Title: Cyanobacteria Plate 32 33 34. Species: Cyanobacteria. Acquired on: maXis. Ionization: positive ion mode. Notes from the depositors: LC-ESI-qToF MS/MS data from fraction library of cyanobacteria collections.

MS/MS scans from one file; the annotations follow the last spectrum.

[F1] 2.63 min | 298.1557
strong (>30%): 298.1562 [C17H20N3O2+ precursor]
medium (5-30%): 116.0487 [C8H6N+ (loss of C9H14N2O2)] 133.0759 [C8H9N2+ (loss of C9H11NO2)] 240.1488 [C15H18N3+ (loss of C2H2O2)]
weak (<5%): 106.0648 [C7H8N+ (loss of C10H12N2O2)] 107.0720 [C7H9N+•] 108.0813 [C7H10N+ (loss of C10H10N2O2)] 117.0557 118.0652 [C8H8N+ (loss of C9H12N2O2)] 120.0810 [C8H10N+ (loss of C9H10N2O2)] 130.0657 [C9H8N+ (loss of C8H12N2O2)] 132.0670 134.0801 148.0764 [C9H10NO+ (loss of C8H10N2O)] 222.1146 223.1217 [C15H15N2+ (loss of C2H5NO2)] 224.1243 238.1373
[F2] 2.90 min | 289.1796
strong (>30%): 233.1174 [C14H17O3+ (loss of C4H8)] 289.1792 [C18H25O3+ precursor]
medium (5-30%): 105.0688 [C8H9+ (loss of C10H16O3)] 109.0651 [C7H9O+ (loss of C11H16O2)] 145.1014 [C11H13+ (loss of C7H12O3)] 147.0801 [C10H11O+ (loss of C8H14O2)] 165.0888 173.0945 174.0942 187.1134 188.1145 189.1269 [C13H17O+ (loss of C5H8O2)] 203.1060 [C13H15O2+ (loss of C5H10O)] 211.1442 229.1595 [C16H21O+ (loss of C2H4O2)] 233.1523 [C15H21O2+ (loss of C3H4O)] 271.1675 [C18H23O2+ (loss of H2O)] 287.2128
[F3] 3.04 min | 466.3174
strong (>30%): 412.2858 [C26H38NO3+ (loss of 3 H2O)] 430.2960 [C26H40NO4+ (loss of 2 H2O)]
medium (5-30%): 158.0809 [C7H12NO3+ from *C(C)CCC(O)=NCC(=O)O] 159.1167 [C12H15+] 171.1169 [C13H15+] 199.1479 [C15H19+] 209.1328 [C16H17+] 213.1645 [C16H21+] 227.1435 [C16H19O+] 227.1789 [C17H23+] 319.2423 [C24H31+ (loss of C2H13NO6)] 337.2533 [C24H33O+ (loss of C2H11NO5)] 338.2552 413.2883 431.2981 448.3047 [C26H42NO5+ (loss of H2O)]
weak (<5%): 185.1325 [C14H17+] 414.2923
[F4] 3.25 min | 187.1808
strong (>30%): 130.1594 [C8H20N+ (loss of C2H3NO)] 187.1808 [C10H23N2O+ precursor]
medium (5-30%): 131.1608 145.0631 156.1384 [C9H18NO+ (loss of CH5N)] 185.1147
weak (<5%): 131.0865 146.0722 150.0962
[F5] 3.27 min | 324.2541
strong (>30%): 324.2541 [C19H34NO3+ precursor]
medium (5-30%): 117.0707 [C9H9+] 119.0843 131.0856 [C10H11+ (loss of C9H23NO3)] 133.1004 [C10H13+ (loss of C9H21NO3)] 175.1484 [C13H19+ (loss of C6H15NO3)] 288.2312 [C19H30NO+ (loss of 2 H2O)] 306.2417 [C19H32NO2+ (loss of H2O)]
weak (<5%): 91.0532 [C7H7+] 105.0682 107.0858 [C8H11+] 135.1180 147.1152 173.1331 [C13H17+ (loss of C6H17NO3)] 176.1516 191.1416 [C13H19O+ (loss of C6H15NO2)] 289.2346 307.2460
[F6] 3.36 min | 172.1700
strong (>30%): 172.1700 [C10H22NO+ precursor]
medium (5-30%): 116.1068 [C6H14NO+ (loss of C4H8)] 130.1581 [C8H20N+ (loss of C2H2O)]
weak (<5%): 117.1100
[F7] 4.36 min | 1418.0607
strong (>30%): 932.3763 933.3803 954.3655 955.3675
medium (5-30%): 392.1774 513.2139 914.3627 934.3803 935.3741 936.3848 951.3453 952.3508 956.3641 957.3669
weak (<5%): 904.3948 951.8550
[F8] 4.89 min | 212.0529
strong (>30%): 212.0533 [C13H10NS+ precursor]
medium (5-30%): 109.0108 [C6H5S+ (loss of C7H5N)]
weak (<5%): 110.0152 199.0605
[F9] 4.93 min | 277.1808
strong (>30%): 137.0599 [C8H9O2+ (loss of C9H16O)]
medium (5-30%): 105.0694 [C8H9+ (loss of C9H16O3)] 109.0648 [C7H9O+ (loss of C10H16O2)] 133.0999 135.1156 137.1319 [C10H17+ (loss of C7H8O3)] 138.0642 147.1170 [C11H15+ (loss of C6H10O3)] 151.0765 163.1089 165.0887 191.0856 203.1789 [C15H23+ (loss of C2H2O3)] 213.1607 221.1205 231.1745 [C16H23O+ (loss of CH2O2)] 249.1847 [C16H25O2+ (loss of CO)] 277.1808 [C17H25O3+ precursor]
[F10] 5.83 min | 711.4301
strong (>30%): 598.3430 [C31H49N3NaO7+ (loss of C6H11NO)] 711.4300 [C37H60N4NaO8+ precursor]
medium (5-30%): 234.1108 274.1460 [C19H18N2+•] 502.2991 599.3463
weak (<5%): 283.1609
[F11] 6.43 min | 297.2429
strong (>30%): 183.1384 [C11H19O2+ (loss of C7H14O)] 251.2381 [C17H31O+ (loss of CH2O2)]
medium (5-30%): 169.1590 [C11H21O+ (loss of C7H12O2)] 184.1420 252.2397 279.2321 [C18H31O2+ (loss of H2O)]
weak (<5%): 95.0854 109.1001 [C8H13+ (loss of C10H20O3)] 121.1008 141.1269 142.1302 233.2270 253.2442 261.2235 280.2339
[F12] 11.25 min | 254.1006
strong (>30%): 172.0973 [C8H14NO3+ (loss of C2H3NaO2)]
medium (5-30%): 173.1010 194.0788 [C8H13NNaO3+ (loss of C2H4O2)] 254.1009 [C10H17NNaO5+ precursor]
weak (<5%): 101.0572 186.1119
[F13] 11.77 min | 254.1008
strong (>30%): 172.0977 [C8H14NO3+ (loss of C2H3NaO2)]
medium (5-30%): 173.1004 194.0822 [C10H12NO3+ (loss of H5NaO2)] 254.0998 [C10H17NNaO5+ precursor]
weak (<5%): 174.1103 186.1096 187.1119
[F14] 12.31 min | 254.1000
strong (>30%): 172.0966 [C8H14NO3+ (loss of C2H3NaO2)]
medium (5-30%): 112.0746 [C6H10NO+ (loss of C4H7NaO4)] 173.1004 186.1106 194.0785 [C8H13NNaO3+ (loss of C2H4O2)] 254.0988 [C10H17NNaO5+ precursor]

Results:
F1 (298.1557): C17H20N3O2+; most likely C17H19N3O2 as [M+H]+. No structure assigned.
F2 (289.1796): Composition C18H25O3+; not identified further.
F3 (466.3174): Level 2: glycocholic acid | C26H43NO6 | [M+H]+ | CC(CCC(O)=NCC(=O)O)C1CCC2C3C(O)CC4CC(O)CCC4(C)C3CC(O)C12C. Belongs to Lipids and lipid-like molecules / Steroids and steroid derivatives.
F4 (187.1808): C10H23N2O+; most likely C10H22N2O as [M+H]+. No structure assigned. Likely class: Organic carbonic acids and derivatives.
Possible structures for C10H22N2O [M+H]+ (probability): 14% 1,1-dibutyl-3-methylurea, CCCCN(CCCC)C(=O)NC | 86% none of these
F5 (324.2541): C19H34NO3+; most likely C19H33NO3 as [M+H]+. No structure assigned.
F6 (172.1700): C10H22NO+; most likely C10H21NO as [M+H]+. No structure assigned. Likely class: Carboxylic acids and derivatives.
Possible structures for C10H21NO [M+H]+ (probability): 30% N,N-Dibutylacetamide, CCCCN(CCCC)C(C)=O | 3% CCC(C)CCCCNC(C)=O (in silico) | 67% none of these
F7 (1418.0607): No annotation.
F8 (212.0529): Composition C13H10NS+; not identified further.
F9 (277.1808): Composition C17H25O3+; not identified further.
F10 (711.4301): C37H60N4NaO8+; most likely C37H60N4O8 as [M+Na]+. No structure assigned. Likely class: Peptidomimetics.
Possible structures for C37H60N4O8 [M+Na]+ (probability): 38% Veraguamide C, C#CCCCC1OC(=O)C(C(C)C)N(C)C(=O)C2CCCN2C(=O)C(C(C)CC)OC(=O)C(C(C)C)N(C)C(=O)C(C(C)C)NC(=O)C1C | 62% none of these
F11 (297.2429): Composition C18H33O3+; not identified further.
F12 (254.1006): C10H17NNaO5+; most likely C10H17NO5 as [M+Na]+. No structure assigned. Likely class: Carboxylic acids and derivatives.
Possible structures for C10H17NO5 [M+Na]+ (probability): 42% 2-[acetyl(2-acetyloxyethyl)amino]ethyl acetate, CC(=O)OCCN(CCOC(C)=O)C(C)=O | 4% (2-acetamido-3-acetyloxybutyl) acetate, CC(=O)NC(COC(C)=O)C(C)OC(C)=O | 3% CC(=O)OCC(COC(C)=O)N(C)C(C)=O (in silico) | 51% none of these
F13 (254.1008): C10H17NNaO5+; most likely C10H17NO5 as [M+Na]+. No structure assigned. Likely class: Carboxylic acids and derivatives.
Possible structures for C10H17NO5 [M+Na]+ (probability): 42% 2-[acetyl(2-acetyloxyethyl)amino]ethyl acetate, CC(=O)OCCN(CCOC(C)=O)C(C)=O | 4% (2-acetamido-3-acetyloxybutyl) acetate, CC(=O)NC(COC(C)=O)C(C)OC(C)=O | 3% CC(=O)OCC(COC(C)=O)N(C)C(C)=O (in silico) | 51% none of these
F14 (254.1000): C10H17NNaO5+; most likely C10H17NO5 as [M+Na]+. No structure assigned. Likely class: Carboxylic acids and derivatives.
Possible structures for C10H17NO5 [M+Na]+ (probability): 42% 2-[acetyl(2-acetyloxyethyl)amino]ethyl acetate, CC(=O)OCCN(CCOC(C)=O)C(C)=O | 4% (2-acetamido-3-acetyloxybutyl) acetate, CC(=O)NC(COC(C)=O)C(C)OC(C)=O | 3% CC(=O)OCC(COC(C)=O)N(C)C(C)=O (in silico) | 51% none of these
